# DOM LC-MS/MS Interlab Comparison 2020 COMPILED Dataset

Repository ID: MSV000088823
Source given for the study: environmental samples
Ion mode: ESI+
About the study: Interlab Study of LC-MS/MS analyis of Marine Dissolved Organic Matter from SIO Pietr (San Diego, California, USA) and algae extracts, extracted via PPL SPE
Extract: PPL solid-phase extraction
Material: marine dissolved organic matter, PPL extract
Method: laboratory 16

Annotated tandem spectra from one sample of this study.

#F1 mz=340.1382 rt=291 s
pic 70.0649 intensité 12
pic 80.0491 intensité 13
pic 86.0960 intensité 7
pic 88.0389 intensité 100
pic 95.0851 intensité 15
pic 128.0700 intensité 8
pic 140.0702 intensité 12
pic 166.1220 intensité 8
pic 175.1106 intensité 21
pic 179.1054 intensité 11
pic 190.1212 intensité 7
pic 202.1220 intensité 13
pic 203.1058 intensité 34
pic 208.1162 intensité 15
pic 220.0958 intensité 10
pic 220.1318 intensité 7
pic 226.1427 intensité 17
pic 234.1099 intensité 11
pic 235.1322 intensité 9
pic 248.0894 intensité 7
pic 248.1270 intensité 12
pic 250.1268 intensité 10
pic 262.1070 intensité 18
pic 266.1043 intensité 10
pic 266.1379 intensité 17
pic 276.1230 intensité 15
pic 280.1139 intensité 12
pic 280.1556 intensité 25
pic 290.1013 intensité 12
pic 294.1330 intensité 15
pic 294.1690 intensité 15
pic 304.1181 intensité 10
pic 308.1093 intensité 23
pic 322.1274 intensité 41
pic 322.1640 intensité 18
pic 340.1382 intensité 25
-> Ion C16H22NO7+, likely [M+H]+ of C16H21NO7; structure open.
Peak formulas, by exact mass: 340.1382 = precursor; 322.1274 = C16H20NO6+ (loss of H2O); 304.1181 = C16H18NO5+ (loss of 2 H2O); 294.1330 = C15H20NO5+ (loss of CH2O2); 290.1013 = C15H16NO5+ (loss of CH6O2); 276.1230 = C15H18NO4+ (loss of CH2O2 + H2O); 266.1379 = C14H20NO4+ (loss of C2H2O3); 262.1070 = C14H16NO4+ (loss of C2H6O3); 248.1270 = C14H18NO3+ (loss of C2H4O4); 248.0894 = C13H14NO4+ (loss of C3H8O3); 235.1322 = C14H19O3+ (loss of C2H3NO4); 226.1427 = C12H20NO3+ (loss of C4H2O4); 220.1318 = C13H18NO2+ (loss of C3H4O5); 220.0958 = C12H14NO3+ (loss of C4H8O4); 208.1162 = C8H18NO5+ (loss of C8H4O2); 203.1058 = C13H15O2+ (loss of C3H7NO5); 202.1220 = C13H16NO+ (loss of C3H6O6); 190.1212 = C12H16NO+ (loss of C4H6O6); 179.1054 = C11H15O2+ (loss of C5H7NO5); 175.1106 = C12H15O+ (loss of C4H7NO6); 166.1220 = C10H16NO+ (loss of C6H6O6); 140.0702 = C7H10NO2+; 128.0700 = C6H10NO2+; 95.0851 = C7H11+; 88.0389 = C3H6NO2+; 86.0960 = C5H12N+; 80.0491 = C5H6N+; 70.0649 = C4H8N+

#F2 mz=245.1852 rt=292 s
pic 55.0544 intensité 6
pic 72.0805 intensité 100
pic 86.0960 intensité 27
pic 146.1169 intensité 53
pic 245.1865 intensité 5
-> Ion C12H25N2O3+, likely [M+H]+ of C12H24N2O3; structure open. Likely class: Carboxylic acids and derivatives.
Structure candidates for C12H24N2O3 [M+H]+, most likely first: COC(=O)C(CC(C)C)NC(=O)C(N)C(C)C 19%; something else 81%
Peak formulas, by exact mass: 245.1865 = precursor; 146.1169 = C7H16NO2+ (loss of C5H9NO); 86.0960 = C5H12N+ (loss of C7H13NO3); 72.0805 = C4H10N+ (loss of C8H15NO3); 55.0544 = C4H7+ (loss of C8H18N2O3)

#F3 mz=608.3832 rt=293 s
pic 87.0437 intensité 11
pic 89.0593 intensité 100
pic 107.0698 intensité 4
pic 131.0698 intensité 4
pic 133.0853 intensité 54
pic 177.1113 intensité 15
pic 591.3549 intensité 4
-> C26H54O14, [M+NH4]+: HO-PEG13-OH or an isomer (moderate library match). OCCOCCOCCOCCOCCOCCOCCOCCOCCOCCOCCOCCOCCO.
Peak formulas, by exact mass: 591.3549 = C26H55O14+ (loss of NH3); 177.1113 = C8H17O4+; 133.0853 = C6H13O3+; 89.0593 = C4H9O2+; 87.0437 = C4H7O2+

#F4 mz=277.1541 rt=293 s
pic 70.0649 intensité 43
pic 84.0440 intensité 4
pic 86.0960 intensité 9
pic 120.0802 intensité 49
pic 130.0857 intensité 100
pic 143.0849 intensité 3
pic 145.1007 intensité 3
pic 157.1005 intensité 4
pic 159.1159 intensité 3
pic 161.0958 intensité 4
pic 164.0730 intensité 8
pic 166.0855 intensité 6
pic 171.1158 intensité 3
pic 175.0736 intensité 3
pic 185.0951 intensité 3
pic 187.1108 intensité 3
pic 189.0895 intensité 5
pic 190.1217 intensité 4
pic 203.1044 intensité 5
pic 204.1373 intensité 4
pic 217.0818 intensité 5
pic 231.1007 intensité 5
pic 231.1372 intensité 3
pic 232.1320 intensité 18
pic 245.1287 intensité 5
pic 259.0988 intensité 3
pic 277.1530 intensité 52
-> Ion C15H21N2O3+, likely [M+H]+ of C15H20N2O3; structure open. Likely class: Carboxylic acids and derivatives.
Peak formulas, by exact mass: 277.1530 = precursor; 245.1287 = C14H17N2O2+ (loss of CH4O); 232.1320 = C14H18NO2+ (loss of CH3NO); 231.1007 = C14H15O3+ (loss of CH6N2); 190.1217 = C12H16NO+ (loss of C3H5NO2); 189.0895 = C12H13O2+ (loss of C3H8N2O); 166.0855 = C9H12NO2+ (loss of C6H9NO); 130.0857 = C6H12NO2+ (loss of C9H9NO); 120.0802 = C8H10N+ (loss of C7H11NO3); 86.0960 = C5H12N+ (loss of C10H9NO3); 84.0440 = C4H6NO+ (loss of C11H15NO2); 70.0649 = C4H8N+

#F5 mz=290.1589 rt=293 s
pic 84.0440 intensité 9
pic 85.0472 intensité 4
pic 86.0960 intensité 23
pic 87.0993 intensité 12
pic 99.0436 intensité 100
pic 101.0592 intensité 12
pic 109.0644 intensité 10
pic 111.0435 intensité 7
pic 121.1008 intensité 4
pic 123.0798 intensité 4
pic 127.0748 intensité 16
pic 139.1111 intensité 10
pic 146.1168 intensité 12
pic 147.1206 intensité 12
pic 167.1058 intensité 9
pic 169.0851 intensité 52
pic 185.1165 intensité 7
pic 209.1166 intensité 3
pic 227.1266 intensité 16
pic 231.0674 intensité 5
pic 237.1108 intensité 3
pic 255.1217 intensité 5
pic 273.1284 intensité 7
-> Ion formula C13H24NO6+; adduct and structure open.
Peak formulas, by exact mass: 255.1217 = C13H19O5+ (loss of H2O + NH3); 227.1266 = C12H19O4+ (loss of CH5NO2); 185.1165 = C10H17O3+ (loss of C3H7NO3); 169.0851 = C9H13O3+ (loss of C4H11NO3); 167.1058 = C10H15O2+ (loss of C3H9NO4); 139.1111 = C9H15O+ (loss of C4H9NO5); 127.0748 = C7H11O2+ (loss of C6H13NO4); 121.1008 = C9H13+ (loss of C4H11NO6); 111.0435 = C6H7O2+ (loss of C7H17NO4); 109.0644 = C7H9O+ (loss of C6H15NO5); 101.0592 = C5H9O2+ (loss of C8H15NO4); 99.0436 = C5H7O2+ (loss of C8H17NO4)
